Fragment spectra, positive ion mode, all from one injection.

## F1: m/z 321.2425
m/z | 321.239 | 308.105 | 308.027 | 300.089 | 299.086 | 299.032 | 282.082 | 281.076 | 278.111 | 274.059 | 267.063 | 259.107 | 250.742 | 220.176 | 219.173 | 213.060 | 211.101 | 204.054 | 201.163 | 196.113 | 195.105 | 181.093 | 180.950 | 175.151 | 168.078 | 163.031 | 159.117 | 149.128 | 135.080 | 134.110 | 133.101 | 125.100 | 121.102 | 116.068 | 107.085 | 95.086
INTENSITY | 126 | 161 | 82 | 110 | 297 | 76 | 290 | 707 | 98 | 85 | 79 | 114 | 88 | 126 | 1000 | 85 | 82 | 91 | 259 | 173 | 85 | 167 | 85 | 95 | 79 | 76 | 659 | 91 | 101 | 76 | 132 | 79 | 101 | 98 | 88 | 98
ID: Composition C20H33O3+; not identified further. Estimated probability 0.96. Retention 5.8 min.
Peaks: 95.086 = C7H11+; 107.085 = C8H11+; 121.102 = C9H13+; 133.101 = C10H13+; 135.080 = C9H11O+; 159.117 = C12H15+; 201.163 = C15H21+; 219.173 = C15H23O+; 321.239 = precursor

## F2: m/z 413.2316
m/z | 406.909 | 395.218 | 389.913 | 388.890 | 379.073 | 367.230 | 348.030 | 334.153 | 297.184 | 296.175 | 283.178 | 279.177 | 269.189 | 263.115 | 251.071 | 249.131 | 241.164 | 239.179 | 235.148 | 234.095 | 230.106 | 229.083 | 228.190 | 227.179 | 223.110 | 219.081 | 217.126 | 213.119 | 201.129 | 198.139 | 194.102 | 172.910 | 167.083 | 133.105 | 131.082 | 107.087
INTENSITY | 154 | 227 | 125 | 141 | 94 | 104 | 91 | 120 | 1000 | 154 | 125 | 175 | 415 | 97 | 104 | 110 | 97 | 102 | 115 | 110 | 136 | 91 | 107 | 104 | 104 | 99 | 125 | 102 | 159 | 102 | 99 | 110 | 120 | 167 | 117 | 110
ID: Composition C25H33O5+; not identified further. Estimated probability 0.92. Retention 6.0 min.
Peaks: 201.129 = C14H17O+; 219.081 = C16H11O+; 223.110 = C16H15O+; 227.179 = C17H23+; 235.148 = C18H19+; 239.179 = C18H23+; 269.189 = C19H25O+; 297.184 = C20H25O2+; 395.218 = C25H31O4+

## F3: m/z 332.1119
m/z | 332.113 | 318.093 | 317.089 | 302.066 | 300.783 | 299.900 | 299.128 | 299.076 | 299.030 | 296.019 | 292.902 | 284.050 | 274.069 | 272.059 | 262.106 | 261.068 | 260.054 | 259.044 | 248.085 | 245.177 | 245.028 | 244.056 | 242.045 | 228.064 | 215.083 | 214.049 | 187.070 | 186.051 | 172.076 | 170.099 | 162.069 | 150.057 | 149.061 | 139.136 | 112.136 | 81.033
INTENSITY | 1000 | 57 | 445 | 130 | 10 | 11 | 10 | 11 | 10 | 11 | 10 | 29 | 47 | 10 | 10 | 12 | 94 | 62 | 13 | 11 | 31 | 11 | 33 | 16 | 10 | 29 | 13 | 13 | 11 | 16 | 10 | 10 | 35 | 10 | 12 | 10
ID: Likely formula C17H17NO6 ([M+H]+, ion C17H18NO6+). Likely class: Quinolines and derivatives. Estimated probability 0.96. Retention 4.3 min.
Peaks: 214.049 = C12H8NO3+; 242.045 = C13H8NO4+; 260.054 = C13H10NO5+; 274.069 = C14H12NO5+; 302.066 = C15H12NO6+; 332.113 = precursor

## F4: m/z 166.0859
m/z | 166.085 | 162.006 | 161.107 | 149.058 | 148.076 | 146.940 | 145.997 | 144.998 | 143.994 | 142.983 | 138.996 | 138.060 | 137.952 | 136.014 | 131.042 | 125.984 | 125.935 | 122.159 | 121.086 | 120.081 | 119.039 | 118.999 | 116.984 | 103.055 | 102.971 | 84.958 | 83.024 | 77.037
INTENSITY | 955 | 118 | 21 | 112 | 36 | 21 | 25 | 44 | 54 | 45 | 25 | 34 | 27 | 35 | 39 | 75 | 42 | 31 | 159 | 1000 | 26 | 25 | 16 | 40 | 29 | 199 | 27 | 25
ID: Composition C9H12NO2+; not identified further. Estimated probability 1.00. Retention 0.7 min.
Peaks: 120.081 = C8H10N+; 166.085 = precursor
Ranked candidates: Cinnamic acid, O=C(O)C=Cc1ccccc1 as [M+NH4]+ (0.21); 2,3,5,6-tetrahydro-1H-indole-2-carboxylic acid, O=C(O)C1CC2=CCCC=C2N1 as [M+H]+ (0.06); N-(5-ethenyl-4-hydroxycyclohexa-1,5-dien-1-yl)formamide, C=CC1=CC(NC=O)=CCC1O as [M+H]+ (0.03); Phenylalanine, NC(Cc1ccccc1)C(=O)O as [M+H]+ (0.03); not listed (0.67)

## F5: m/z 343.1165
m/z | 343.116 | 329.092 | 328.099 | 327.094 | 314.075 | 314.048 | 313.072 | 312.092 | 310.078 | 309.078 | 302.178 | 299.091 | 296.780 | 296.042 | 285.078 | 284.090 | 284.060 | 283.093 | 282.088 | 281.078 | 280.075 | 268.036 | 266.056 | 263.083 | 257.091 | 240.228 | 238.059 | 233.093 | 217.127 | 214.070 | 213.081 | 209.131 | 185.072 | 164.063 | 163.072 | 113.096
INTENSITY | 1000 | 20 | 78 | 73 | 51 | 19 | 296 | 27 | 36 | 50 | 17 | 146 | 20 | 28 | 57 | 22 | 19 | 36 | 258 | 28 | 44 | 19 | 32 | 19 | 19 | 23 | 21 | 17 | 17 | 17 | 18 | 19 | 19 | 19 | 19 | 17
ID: Likely formula C19H18O6 ([M+H]+, ion C19H19O6+). Estimated probability 0.95. Retention 5.3 min.
Peaks: 113.096 = C7H13O+; 209.131 = C16H17+; 285.078 = C16H13O5+; 299.091 = C17H15O5+; 313.072 = C17H13O6+; 343.116 = precursor

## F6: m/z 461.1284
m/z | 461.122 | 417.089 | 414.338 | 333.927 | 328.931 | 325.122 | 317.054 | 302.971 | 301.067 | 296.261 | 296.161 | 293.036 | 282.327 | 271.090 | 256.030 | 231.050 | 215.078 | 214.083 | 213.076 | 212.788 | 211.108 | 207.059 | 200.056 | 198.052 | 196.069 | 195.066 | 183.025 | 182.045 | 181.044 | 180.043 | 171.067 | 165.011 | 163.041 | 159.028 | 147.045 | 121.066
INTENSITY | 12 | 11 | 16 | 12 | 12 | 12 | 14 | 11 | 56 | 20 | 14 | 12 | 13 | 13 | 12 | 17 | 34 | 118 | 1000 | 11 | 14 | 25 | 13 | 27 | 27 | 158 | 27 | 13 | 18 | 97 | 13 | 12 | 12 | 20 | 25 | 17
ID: Likely formula C19H24O13 ([M+H]+, ion C19H25O13+). Estimated probability 0.94. Retention 2.9 min.
Peaks: 195.066 = C10H11O4+; 213.076 = C10H13O5+

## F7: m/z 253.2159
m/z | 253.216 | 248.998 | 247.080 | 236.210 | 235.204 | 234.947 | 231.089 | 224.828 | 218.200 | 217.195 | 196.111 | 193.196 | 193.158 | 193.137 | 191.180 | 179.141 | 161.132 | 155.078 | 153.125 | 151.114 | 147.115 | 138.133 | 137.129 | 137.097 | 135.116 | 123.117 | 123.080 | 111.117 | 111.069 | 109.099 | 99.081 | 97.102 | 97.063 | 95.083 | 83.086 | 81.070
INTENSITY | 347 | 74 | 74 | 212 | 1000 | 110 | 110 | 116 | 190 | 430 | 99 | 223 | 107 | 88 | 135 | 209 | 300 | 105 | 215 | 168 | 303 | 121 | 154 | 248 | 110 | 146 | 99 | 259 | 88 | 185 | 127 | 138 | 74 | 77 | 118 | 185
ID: Composition C16H29O2+; not identified further. Estimated probability 0.99. Retention 6.5 min.
Peaks: 81.070 = C6H9+; 83.086 = C6H11+; 97.102 = C7H13+; 99.081 = C6H11O+; 111.117 = C8H15+; 123.080 = C8H11O+; 123.117 = C9H15+; 135.116 = C10H15+; 137.097 = C9H13O+; 191.180 = C14H23+; 193.158 = C13H21O+; 193.196 = C14H25+; 217.195 = C16H25+; 235.204 = C16H27O+; 253.216 = precursor

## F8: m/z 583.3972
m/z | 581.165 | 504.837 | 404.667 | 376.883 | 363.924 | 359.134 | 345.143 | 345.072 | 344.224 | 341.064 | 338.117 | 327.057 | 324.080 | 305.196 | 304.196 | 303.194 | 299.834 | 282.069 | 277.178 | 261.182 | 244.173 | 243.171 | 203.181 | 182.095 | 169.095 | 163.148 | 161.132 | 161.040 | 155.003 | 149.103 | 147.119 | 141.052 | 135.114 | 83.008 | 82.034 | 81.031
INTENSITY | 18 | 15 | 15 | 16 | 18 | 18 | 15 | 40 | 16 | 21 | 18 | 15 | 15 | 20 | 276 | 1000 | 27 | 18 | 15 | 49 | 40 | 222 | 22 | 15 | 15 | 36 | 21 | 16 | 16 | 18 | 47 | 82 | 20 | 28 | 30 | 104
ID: Composition C34H56NaO6+; not identified further. Estimated probability 0.97. Retention 6.2 min.
Peaks: 81.031 = C3H6NaO+; 141.052 = C5H10NaO3+; 243.171 = C15H24NaO+; 261.182 = C15H26NaO2+

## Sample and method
Source: Citrus sinensis
Mass spectrometer: maXis 4G
Preparation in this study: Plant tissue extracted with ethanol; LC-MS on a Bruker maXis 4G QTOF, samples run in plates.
Genotype: rootstock: Sour Orange
Hlb disease rating: 3.5
Material: Roots
Strain: Parson Brown
Health: Sick
Dataset: UCR citrus Valencia Citron 2D leaf mapping
